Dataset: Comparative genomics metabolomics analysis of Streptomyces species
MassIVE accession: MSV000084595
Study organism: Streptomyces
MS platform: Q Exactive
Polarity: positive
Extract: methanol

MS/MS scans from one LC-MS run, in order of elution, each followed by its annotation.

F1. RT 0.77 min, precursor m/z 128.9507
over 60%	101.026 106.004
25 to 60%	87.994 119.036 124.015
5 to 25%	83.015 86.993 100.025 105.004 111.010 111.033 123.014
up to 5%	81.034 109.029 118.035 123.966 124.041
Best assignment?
No confident match or formula.

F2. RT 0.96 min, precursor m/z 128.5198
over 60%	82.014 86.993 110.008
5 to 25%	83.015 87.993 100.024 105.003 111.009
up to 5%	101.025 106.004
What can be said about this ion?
No annotation.

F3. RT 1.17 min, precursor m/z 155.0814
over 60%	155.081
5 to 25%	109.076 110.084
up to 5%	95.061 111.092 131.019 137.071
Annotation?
The ion is C7H11N2O2+.
Fragment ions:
  m/z 95.061 C5H7N2+ (loss of C2H4O2)
  m/z 109.076 C6H9N2+ (loss of CH2O2)
  m/z 111.092 C6H11N2+ (loss of CO2)
  m/z 137.071 C7H9N2O+ (loss of H2O)
  m/z 155.081 C7H11N2O2+ (precursor)
Possible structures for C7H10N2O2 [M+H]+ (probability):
  2-(3,5-dimethylimidazol-4-yl)acetic acid, Cc1ncn(C)c1CC(=O)O: 0.09
  2-(2,3-dimethylimidazol-4-yl)acetic acid, Cc1ncc(CC(=O)O)n1C: 0.03
  none of these: 0.88

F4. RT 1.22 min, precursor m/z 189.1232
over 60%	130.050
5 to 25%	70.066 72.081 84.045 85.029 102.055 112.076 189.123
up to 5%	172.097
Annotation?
The ion is C8H17N2O3+.
Fragment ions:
  m/z 70.066 C4H8N+ (loss of C4H9NO3)
  m/z 72.081 C4H10N+ (loss of C4H7NO3)
  m/z 84.045 C4H6NO+ (loss of C4H11NO2)
  m/z 85.029 C4H5O2+ (loss of C4H12N2O)
  m/z 102.055 C4H8NO2+ (loss of C4H9NO)
  m/z 112.076 C6H10NO+ (loss of C2H7NO2)
  m/z 130.050 C5H8NO3+ (loss of C3H9N)
  m/z 172.097 C8H14NO3+ (loss of NH3)
  m/z 189.123 C8H17N2O3+ (precursor)

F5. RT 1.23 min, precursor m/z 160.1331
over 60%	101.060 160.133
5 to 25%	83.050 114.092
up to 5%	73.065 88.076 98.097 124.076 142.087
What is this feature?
The ion is C8H18NO2+.
Fragment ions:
  m/z 83.050 C5H7O+ (loss of C3H11NO)
  m/z 101.060 C5H9O2+ (loss of C3H9N)
  m/z 114.092 C6H12NO+ (loss of C2H6O)
  m/z 160.133 C8H18NO2+ (precursor)

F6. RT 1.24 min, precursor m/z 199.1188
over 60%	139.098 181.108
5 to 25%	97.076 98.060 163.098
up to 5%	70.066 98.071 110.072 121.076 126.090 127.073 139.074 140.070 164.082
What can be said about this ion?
The ion is C8H15N4O2+.
Fragment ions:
  m/z 70.066 C4H8N+ (loss of C4H7N3O2)
  m/z 97.076 C5H9N2+ (loss of C3H6N2O2)
  m/z 98.060 C5H8NO+ (loss of C3H7N3O)
  m/z 110.072 C5H8N3+ (loss of C3H7NO2)
  m/z 139.098 C6H11N4+ (loss of C2H4O2)
  m/z 163.098 C8H11N4+ (loss of 2 H2O)
  m/z 181.108 C8H13N4O+ (loss of H2O)

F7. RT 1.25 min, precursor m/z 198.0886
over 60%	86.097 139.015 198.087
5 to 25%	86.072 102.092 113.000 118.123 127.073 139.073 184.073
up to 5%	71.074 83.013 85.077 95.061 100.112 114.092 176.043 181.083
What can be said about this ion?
No annotation.

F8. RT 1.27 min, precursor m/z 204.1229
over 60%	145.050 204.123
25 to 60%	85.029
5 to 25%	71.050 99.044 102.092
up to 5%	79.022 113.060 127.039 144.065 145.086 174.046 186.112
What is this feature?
The ion is C9H18NO4+.
Fragment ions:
  m/z 71.050 C4H7O+ (loss of C5H11NO3)
  m/z 85.029 C4H5O2+ (loss of C5H13NO2)
  m/z 99.044 C5H7O2+ (loss of C4H11NO2)
  m/z 102.092 C5H12NO+ (loss of C4H6O3)
  m/z 127.039 C6H7O3+ (loss of C3H11NO)
  m/z 145.050 C6H9O4+ (loss of C3H9N)
  m/z 186.112 C9H16NO3+ (loss of H2O)
  m/z 204.123 C9H18NO4+ (precursor)

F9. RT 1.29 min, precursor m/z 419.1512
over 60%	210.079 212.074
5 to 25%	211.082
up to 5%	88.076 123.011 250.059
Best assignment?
The ion is C14H31N2O8S2+.
Fragment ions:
  m/z 88.076 C4H10NO+
  m/z 210.079 C7H16NO4S+
  m/z 212.074 C10H14NO2S+

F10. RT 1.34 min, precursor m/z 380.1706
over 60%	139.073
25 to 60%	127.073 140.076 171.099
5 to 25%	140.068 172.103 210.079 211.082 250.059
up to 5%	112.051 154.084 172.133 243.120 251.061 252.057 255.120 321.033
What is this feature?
Not annotated.

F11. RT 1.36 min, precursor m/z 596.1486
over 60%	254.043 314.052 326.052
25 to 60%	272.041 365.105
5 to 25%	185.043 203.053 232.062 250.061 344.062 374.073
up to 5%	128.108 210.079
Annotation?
Unassigned.

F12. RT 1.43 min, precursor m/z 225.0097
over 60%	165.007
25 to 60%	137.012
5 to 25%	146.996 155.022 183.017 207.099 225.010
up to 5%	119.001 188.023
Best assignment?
Ion formula probably C7H10KN2O2S+.
Fragment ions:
  m/z 137.012 C4H6KN2O+ (loss of C3H4OS)
  m/z 146.996 C5H4KN2O+ (loss of C2H6OS)
  m/z 155.022 C4H8KN2O2+ (loss of C3H2S)
  m/z 165.007 C5H6KN2O2+ (loss of C2H4S)
  m/z 225.010 C7H10KN2O2S+ (precursor)

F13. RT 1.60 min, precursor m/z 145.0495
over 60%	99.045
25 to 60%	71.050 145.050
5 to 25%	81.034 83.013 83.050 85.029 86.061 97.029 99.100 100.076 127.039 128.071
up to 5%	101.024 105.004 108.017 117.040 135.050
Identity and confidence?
The ion is C6H9O4+.
Fragment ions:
  m/z 71.050 C4H7O+ (loss of C2H2O3)
  m/z 81.034 C5H5O+ (loss of CH2O2 + H2O)
  m/z 83.013 C4H3O2+ (loss of C2H6O2)
  m/z 83.050 C5H7O+ (loss of CH2O3)
  m/z 85.029 C4H5O2+ (loss of C2H4O2)
  m/z 97.029 C5H5O2+ (loss of CH4O2)
  m/z 99.045 C5H7O2+ (loss of CH2O2)
  m/z 127.039 C6H7O3+ (loss of H2O)
  m/z 145.050 C6H9O4+ (precursor)

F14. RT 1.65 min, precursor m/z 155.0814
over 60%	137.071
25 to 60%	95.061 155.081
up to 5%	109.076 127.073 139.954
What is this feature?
Ion C7H11N2O2+, likely [M+H]+ of C7H10N2O2; structure open.
Fragment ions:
  m/z 95.061 C5H7N2+ (loss of C2H4O2)
  m/z 109.076 C6H9N2+ (loss of CH2O2)
  m/z 137.071 C7H9N2O+ (loss of H2O)
  m/z 155.081 C7H11N2O2+ (precursor)

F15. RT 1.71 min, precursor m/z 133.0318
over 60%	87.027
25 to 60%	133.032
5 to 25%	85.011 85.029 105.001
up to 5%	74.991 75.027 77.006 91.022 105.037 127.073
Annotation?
The ion is C5H9O2S+.
Fragment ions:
  m/z 74.991 C2H3OS+ (loss of C3H6O)
  m/z 75.027 C3H7S+ (loss of C2H2O2)
  m/z 85.011 C4H5S+ (loss of CH4O2)
  m/z 85.029 C4H5O2+ (loss of CH4S)
  m/z 87.027 C4H7S+ (loss of CH2O2)
  m/z 105.001 C3H5O2S+ (loss of C2H4)
  m/z 105.037 C4H9OS+ (loss of CO)
  m/z 133.032 C5H9O2S+ (precursor)

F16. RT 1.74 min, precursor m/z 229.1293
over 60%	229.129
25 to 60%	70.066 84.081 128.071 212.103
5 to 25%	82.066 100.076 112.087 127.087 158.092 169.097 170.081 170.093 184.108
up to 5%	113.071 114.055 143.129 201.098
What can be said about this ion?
Ion C9H17N4O3+, likely [M+H]+ of C9H16N4O3; structure open.
Fragment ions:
  m/z 70.066 C4H8N+ (loss of C5H9N3O3)
  m/z 82.066 C5H8N+ (loss of C4H9N3O3)
  m/z 84.081 C5H10N+ (loss of C4H7N3O3)
  m/z 100.076 C5H10NO+ (loss of C4H7N3O2)
  m/z 112.087 C5H10N3+ (loss of C4H7NO3)
  m/z 113.071 C5H9N2O+ (loss of C4H8N2O2)
  m/z 114.055 C5H8NO2+ (loss of C4H9N3O)
  m/z 127.087 C6H11N2O+ (loss of C3H6N2O2)
  m/z 128.071 C6H10NO2+ (loss of C3H7N3O)
  m/z 143.129 C6H15N4+ (loss of C3H2O3)
  m/z 158.092 C6H12N3O2+ (loss of C3H5NO)
  m/z 169.097 C8H13N2O2+ (loss of CH4N2O)
  m/z 170.081 C8H12NO3+ (loss of CH5N3)
  m/z 170.093 C7H12N3O2+ (loss of C2H5NO)
  m/z 184.108 C8H14N3O2+ (loss of CH3NO)
  m/z 201.098 C7H13N4O3+ (loss of C2H4)
  m/z 212.103 C9H14N3O3+ (loss of NH3)
  m/z 229.129 C9H17N4O3+ (precursor)

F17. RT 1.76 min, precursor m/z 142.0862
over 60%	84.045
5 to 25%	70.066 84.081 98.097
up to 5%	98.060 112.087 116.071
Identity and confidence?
The ion is C7H12NO2+. Possibly formed in the source.
Fragment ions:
  m/z 70.066 C4H8N+ (loss of C3H4O2)
  m/z 84.045 C4H6NO+ (loss of C3H6O)
  m/z 84.081 C5H10N+ (loss of C2H2O2)
  m/z 98.097 C6H12N+ (loss of CO2)

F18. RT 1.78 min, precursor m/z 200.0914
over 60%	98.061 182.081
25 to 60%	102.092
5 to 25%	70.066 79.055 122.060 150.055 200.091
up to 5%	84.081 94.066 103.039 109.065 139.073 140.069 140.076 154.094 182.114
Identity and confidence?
The ion is C9H14NO4+.
Fragment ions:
  m/z 70.066 C4H8N+ (loss of C5H6O4)
  m/z 79.055 C6H7+ (loss of C3H7NO4)
  m/z 84.081 C5H10N+ (loss of C4H4O4)
  m/z 98.061 C5H8NO+ (loss of C4H6O3)
  m/z 102.092 C5H12NO+ (loss of C4H2O3)
  m/z 122.060 C7H8NO+ (loss of C2H6O3)
  m/z 150.055 C8H8NO2+ (loss of CH6O2)
  m/z 182.081 C9H12NO3+ (loss of H2O)
  m/z 200.091 C9H14NO4+ (precursor)

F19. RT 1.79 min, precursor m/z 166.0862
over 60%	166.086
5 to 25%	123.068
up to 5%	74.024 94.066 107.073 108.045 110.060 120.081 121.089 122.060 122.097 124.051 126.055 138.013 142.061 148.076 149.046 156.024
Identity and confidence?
Ion C9H12NO2+, likely [M+H]+ of C9H11NO2; structure open.
Fragment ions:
  m/z 74.024 C2H4NO2+ (loss of C7H8)
  m/z 94.066 C6H8N+ (loss of C3H4O2)
  m/z 108.045 C6H6NO+ (loss of C3H6O)
  m/z 120.081 C8H10N+ (loss of CH2O2)
  m/z 121.089 C8H11N+•
  m/z 122.060 C7H8NO+ (loss of C2H4O)
  m/z 122.097 C8H12N+ (loss of CO2)
  m/z 123.068 C7H9NO+•
  m/z 126.055 C6H8NO2+ (loss of C3H4)
  m/z 148.076 C9H10NO+ (loss of H2O)
  m/z 166.086 C9H12NO2+ (precursor)

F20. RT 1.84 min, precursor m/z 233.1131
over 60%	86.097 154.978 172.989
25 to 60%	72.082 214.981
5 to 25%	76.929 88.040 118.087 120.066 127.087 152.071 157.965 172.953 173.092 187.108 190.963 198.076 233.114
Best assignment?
Ion C9H17N2O5+, likely [M+H]+ of C9H16N2O5; structure open. Likely class: Carboxylic acids and derivatives.
Fragment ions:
  m/z 72.082 C4H10N+ (loss of C5H7NO5)
  m/z 86.097 C5H12N+ (loss of C4H5NO5)
  m/z 88.040 C3H6NO2+ (loss of C6H11NO3)
  m/z 118.087 C5H12NO2+ (loss of C4H5NO3)
  m/z 120.066 C4H10NO3+ (loss of C5H7NO2)
  m/z 127.087 C6H11N2O+ (loss of C3H6O4)
  m/z 152.071 C8H10NO2+ (loss of CH7NO3)
  m/z 173.092 C7H13N2O3+ (loss of C2H4O2)
  m/z 187.108 C8H15N2O3+ (loss of CH2O2)
  m/z 198.076 C9H12NO4+ (loss of H2O + NH3)
  m/z 233.114 C9H17N2O5+ (precursor)

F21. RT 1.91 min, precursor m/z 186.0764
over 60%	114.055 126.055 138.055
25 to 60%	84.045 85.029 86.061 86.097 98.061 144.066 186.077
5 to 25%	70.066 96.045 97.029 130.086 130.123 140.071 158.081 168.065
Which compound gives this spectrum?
The ion is C8H12NO4+.
Fragment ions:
  m/z 70.066 C4H8N+ (loss of C4H4O4)
  m/z 84.045 C4H6NO+ (loss of C4H6O3)
  m/z 85.029 C4H5O2+ (loss of C4H7NO2)
  m/z 86.061 C4H8NO+ (loss of C4H4O3)
  m/z 86.097 C5H12N+ (loss of C3O4)
  m/z 96.045 C5H6NO+ (loss of C3H6O3)
  m/z 97.029 C5H5O2+ (loss of C3H7NO2)
  m/z 98.061 C5H8NO+ (loss of C3H4O3)
  m/z 114.055 C5H8NO2+ (loss of C3H4O2)
  m/z 126.055 C6H8NO2+ (loss of C2H4O2)
  m/z 130.086 C6H12NO2+ (loss of C2O2)
  m/z 138.055 C7H8NO2+ (loss of CH4O2)
  m/z 140.071 C7H10NO2+ (loss of CH2O2)
  m/z 144.066 C6H10NO3+ (loss of C2H2O)
  m/z 158.081 C7H12NO3+ (loss of CO)
  m/z 168.065 C8H10NO3+ (loss of H2O)
  m/z 186.077 C8H12NO4+ (precursor)

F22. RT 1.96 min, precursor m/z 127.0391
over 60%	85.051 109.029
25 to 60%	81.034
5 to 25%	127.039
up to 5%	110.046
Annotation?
The ion is C6H7O3+.
Fragment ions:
  m/z 81.034 C5H5O+ (loss of CH2O2)
  m/z 109.029 C6H5O2+ (loss of H2O)
  m/z 127.039 C6H7O3+ (precursor)

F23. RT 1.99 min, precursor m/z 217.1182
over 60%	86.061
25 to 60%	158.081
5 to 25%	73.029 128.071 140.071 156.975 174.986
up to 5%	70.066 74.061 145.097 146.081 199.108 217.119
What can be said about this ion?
Ion C9H17N2O4+, likely [M+H]+ of C9H16N2O4; structure open.
Fragment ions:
  m/z 73.029 C3H5O2+ (loss of C6H12N2O2)
  m/z 86.061 C4H8NO+ (loss of C5H9NO3)
  m/z 128.071 C6H10NO2+ (loss of C3H7NO2)
  m/z 140.071 C7H10NO2+ (loss of C2H7NO2)
  m/z 158.081 C7H12NO3+ (loss of C2H5NO)
  m/z 217.119 C9H17N2O4+ (precursor)

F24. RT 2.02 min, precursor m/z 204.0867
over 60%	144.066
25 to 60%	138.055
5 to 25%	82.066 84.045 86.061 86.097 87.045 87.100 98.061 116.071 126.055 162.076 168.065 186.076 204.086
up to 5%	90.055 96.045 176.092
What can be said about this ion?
The ion is C8H14NO5+.
Fragment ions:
  m/z 82.066 C5H8N+ (loss of C3H6O5)
  m/z 84.045 C4H6NO+ (loss of C4H8O4)
  m/z 86.061 C4H8NO+ (loss of C4H6O4)
  m/z 86.097 C5H12N+ (loss of C3H2O5)
  m/z 87.045 C4H7O2+ (loss of C4H7NO3)
  m/z 90.055 C3H8NO2+ (loss of C5H6O3)
  m/z 96.045 C5H6NO+ (loss of C3H8O4)
  m/z 98.061 C5H8NO+ (loss of C3H6O4)
  m/z 116.071 C5H10NO2+ (loss of C3H4O3)
  m/z 126.055 C6H8NO2+ (loss of C2H6O3)
  m/z 138.055 C7H8NO2+ (loss of CH6O3)
  m/z 144.066 C6H10NO3+ (loss of C2H4O2)
  m/z 162.076 C6H12NO4+ (loss of C2H2O)
  m/z 168.065 C8H10NO3+ (loss of 2 H2O)
  m/z 176.092 C7H14NO4+ (loss of CO)
  m/z 186.076 C8H12NO4+ (loss of H2O)
  m/z 204.086 C8H14NO5+ (precursor)

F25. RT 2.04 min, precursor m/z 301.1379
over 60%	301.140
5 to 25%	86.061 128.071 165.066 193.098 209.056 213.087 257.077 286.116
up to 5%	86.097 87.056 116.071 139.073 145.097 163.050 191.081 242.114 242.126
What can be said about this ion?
Ion C13H21N2O6+, likely [M+H]+ of C13H20N2O6; structure open.
Fragment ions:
  m/z 86.061 C4H8NO+
  m/z 86.097 C5H12N+
  m/z 87.056 C3H7N2O+
  m/z 116.071 C5H10NO2+ (loss of C8H11NO4)
  m/z 128.071 C6H10NO2+ (loss of C7H11NO4)
  m/z 145.097 C6H13N2O2+ (loss of C7H8O4)
  m/z 163.050 C8H7N2O2+ (loss of C5H14O4)
  m/z 165.066 C8H9N2O2+ (loss of C5H12O4)
  m/z 191.081 C10H11N2O2+ (loss of C3H10O4)
  m/z 193.098 C10H13N2O2+ (loss of C3H8O4)
  m/z 213.087 C9H13N2O4+ (loss of C4H8O2)
  m/z 242.126 C11H18N2O4+•
  m/z 257.077 C10H13N2O6+ (loss of C3H8)
  m/z 286.116 C12H18N2O6+•
  m/z 301.140 C13H21N2O6+ (precursor)

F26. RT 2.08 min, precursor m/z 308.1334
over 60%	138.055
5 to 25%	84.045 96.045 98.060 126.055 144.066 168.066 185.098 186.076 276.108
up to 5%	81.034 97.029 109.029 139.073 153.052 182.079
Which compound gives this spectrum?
Ion C12H22NO8+, likely [M+H]+ of C12H21NO8; structure open. Likely class: Organooxygen compounds.
Fragment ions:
  m/z 84.045 C4H6NO+
  m/z 96.045 C5H6NO+
  m/z 98.060 C5H8NO+
  m/z 126.055 C6H8NO2+ (loss of C6H14O6)
  m/z 138.055 C7H8NO2+ (loss of C5H14O6)
  m/z 144.066 C6H10NO3+ (loss of C6H12O5)
  m/z 168.066 C8H10NO3+ (loss of C4H12O5)
  m/z 186.076 C8H12NO4+ (loss of C4H10O4)
  m/z 276.108 C11H18NO7+ (loss of CH4O)
Possible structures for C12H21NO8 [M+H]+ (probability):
  COC1OC(CO)C(O)C(OC(C)C(=O)O)C1NC(C)=O: 0.47
  none of these: 0.53

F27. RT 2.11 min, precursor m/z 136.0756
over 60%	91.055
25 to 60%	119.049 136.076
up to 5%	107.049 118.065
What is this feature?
The ion is C8H10NO+. Possibly formed in the source.
Fragment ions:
  m/z 91.055 C7H7+ (loss of CH3NO)
  m/z 119.049 C8H7O+ (loss of NH3)
  m/z 136.076 C8H10NO+ (precursor)

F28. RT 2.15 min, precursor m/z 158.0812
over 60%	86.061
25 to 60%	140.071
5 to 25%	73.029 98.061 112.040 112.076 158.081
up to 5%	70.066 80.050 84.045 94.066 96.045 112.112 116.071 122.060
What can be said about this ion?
The ion is C7H12NO3+.
Fragment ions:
  m/z 73.029 C3H5O2+ (loss of C4H7NO)
  m/z 86.061 C4H8NO+ (loss of C3H4O2)
  m/z 98.061 C5H8NO+ (loss of C2H4O2)
  m/z 112.040 C5H6NO2+ (loss of C2H6O)
  m/z 112.076 C6H10NO+ (loss of CH2O2)
  m/z 116.071 C5H10NO2+ (loss of C2H2O)
  m/z 140.071 C7H10NO2+ (loss of H2O)
  m/z 158.081 C7H12NO3+ (precursor)

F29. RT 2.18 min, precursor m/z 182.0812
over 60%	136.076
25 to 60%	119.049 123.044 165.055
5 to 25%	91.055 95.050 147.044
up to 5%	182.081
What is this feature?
[M+H]+ of Tyrosine (C9H11NO3); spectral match. NC(Cc1ccc(O)cc1)C(=O)O.
Fragment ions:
  m/z 91.055 C7H7+ (loss of C2H5NO3)
  m/z 95.050 C6H7O+ (loss of C3H5NO2)
  m/z 119.049 C8H7O+ (loss of CH5NO2)
  m/z 123.044 C7H7O2+ (loss of C2H5NO)
  m/z 136.076 C8H10NO+ (loss of CH2O2)
  m/z 147.044 C9H7O2+ (loss of H2O + NH3)
  m/z 165.055 C9H9O3+ (loss of NH3)
  m/z 182.081 C9H12NO3+ (precursor)
